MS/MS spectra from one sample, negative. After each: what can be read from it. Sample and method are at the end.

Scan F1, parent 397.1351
59.0138;95.9 = C2H3O2- | 71.0139;100.0 = C3H3O2- | 72.9931;10.3 = C2HO3- | 73.0295;20.9 = C3H5O2- | 83.0139;13.0 = C4H3O2- | 85.0295;20.7 = C4H5O2- | 87.0088;23.1 = C3H3O3- | 89.0245;77.2 = C3H5O3- | 95.0141;7.6 = C5H3O2- | 97.0298;15.7 = C5H5O2- | 99.0088;7.6 = C4H3O3- | 101.0245;87.0 = C4H5O3- | 113.0245;32.8 = C5H5O3- | 119.0352;30.5 = C4H7O4- | 125.0246;29.5 = C6H5O3- | 133.0508;6.1 = C5H9O4- | 143.0348;12.8 = C6H7O4- | 161.0455;12.2 = C6H9O5- | 179.0560;5.6 = C6H11O6- | 221.0667;6.9 = C8H13O7- (loss of C7H12O5) | 235.0820;25.8 | 397.1354;85.4 = C15H25O12- (precursor)
ID: The ion is C15H25O12-. Confidence 1.00. Collision energy 27.5.

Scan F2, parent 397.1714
59.0138;76.5 = C2H3O2- | 71.0138;100.0 = C3H3O2- | 73.0295;26.5 = C3H5O2- | 83.0139;14.6 = C4H3O2- | 85.0295;36.7 = C4H5O2- | 87.0089;6.7 = C3H3O3- | 89.0244;62.2 = C3H5O3- | 99.0088;10.1 = C4H3O3- | 101.0244;78.6 = C4H5O3- | 111.0088;10.4 = C5H3O3- | 113.0245;33.7 = C5H5O3- | 119.0351;6.4 = C4H7O4- | 125.0245;7.5 = C6H5O3- | 131.0350;23.8 = C5H7O4- | 134.0376;9.0 | 149.0454;24.5 = C5H9O5- | 149.0603;9.0 = C9H9O2- | 161.0456;28.9 = C6H9O5- | 233.0667;8.5 = C9H13O7- (loss of C7H16O4) | 235.1186;15.4 = C10H19O6- (loss of C6H10O5) | 265.1292;42.1 = C11H21O7- (loss of C5H8O4) | 397.1711;69.1 = C16H29O11- (precursor)
ID: The ion is C16H29O11-. Confidence 1.00. Collision energy 27.5.

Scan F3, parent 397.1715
59.0138;60.3 = C2H3O2- | 71.0138;100.0 = C3H3O2- | 73.0295;29.4 = C3H5O2- | 83.0138;15.1 = C4H3O2- | 85.0295;40.6 = C4H5O2- | 87.0088;9.8 = C3H3O3- | 89.0244;49.2 = C3H5O3- | 99.0089;18.9 = C4H3O3- | 101.0245;81.2 = C4H5O3- | 113.0245;31.9 = C5H5O3- | 119.0503;13.1 = C8H7O- | 125.0247;10.2 = C6H5O3- | 131.0351;12.6 = C5H7O4- | 134.0373;11.2 = C8H6O2-• | 134.0474;10.0 | 149.0456;15.8 = C5H9O5- | 149.0608;13.6 = C9H9O2- | 161.0456;35.0 = C6H9O5- | 163.0404;9.1 = C9H7O3- | 233.0660;7.2 | 265.1292;67.2 = C11H21O7- (loss of C5H8O4) | 397.1714;96.6 = C16H29O11- (precursor)
ID: C16H29O11-; most likely C16H30O11 as [M-H]-. No structure assigned. Confidence 0.96. Collision energy 27.5.

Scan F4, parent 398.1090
59.0138;3.6 | 61.9883;9.5 | 71.0137;2.9 | 78.9592;1.1 | 83.0140;4.3 = C4H3O2- | 85.0296;1.6 | 87.0089;1.4 | 89.0246;1.5 | 96.9698;1.8 | 101.0244;1.5 | 108.0456;100.0 = C6H6NO- | 109.0489;3.9 | 118.0300;1.5 | 134.0374;1.3 | 149.0609;1.9 | 174.0557;2.3 | 190.0514;2.9 | 192.0666;41.7 = C10H10NO3- | 193.0703;2.5 | 236.0563;4.0 = C11H10NO5- (loss of C6H10O5) | 267.0889;1.3 | 398.1091;23.6 = C17H20NO10- (precursor)
ID: C17H20NO10-; most likely C17H21NO10 as [M-H]-. No structure assigned. Confidence 0.94. Collision energy 27.5.

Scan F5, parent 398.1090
59.0138;3.6 | 61.9883;9.5 | 71.0137;2.9 | 78.9592;1.1 | 83.0140;4.3 = C4H3O2- | 85.0296;1.6 | 87.0089;1.4 | 89.0246;1.5 | 96.9698;1.8 | 101.0244;1.5 | 108.0456;100.0 = C6H6NO- | 109.0489;3.9 | 118.0300;1.5 | 134.0374;1.3 | 149.0609;1.9 | 174.0557;2.3 | 190.0514;2.9 | 192.0666;41.7 = C10H10NO3- | 193.0703;2.5 | 236.0563;4.0 = C11H10NO5- (loss of C6H10O5) | 267.0889;1.3 | 398.1091;23.6 = C17H20NO10- (precursor)
ID: C17H20NO10-; most likely C17H21NO10 as [M-H]-. No structure assigned. Confidence 0.94. Collision energy 27.5.

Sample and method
Study organism: Pterocarpus macrocarpus
Instrument: Q Exactive
Dataset: Reference metabolome of Pterocarpus macrocarpus, several tissues, redundant spectra removed
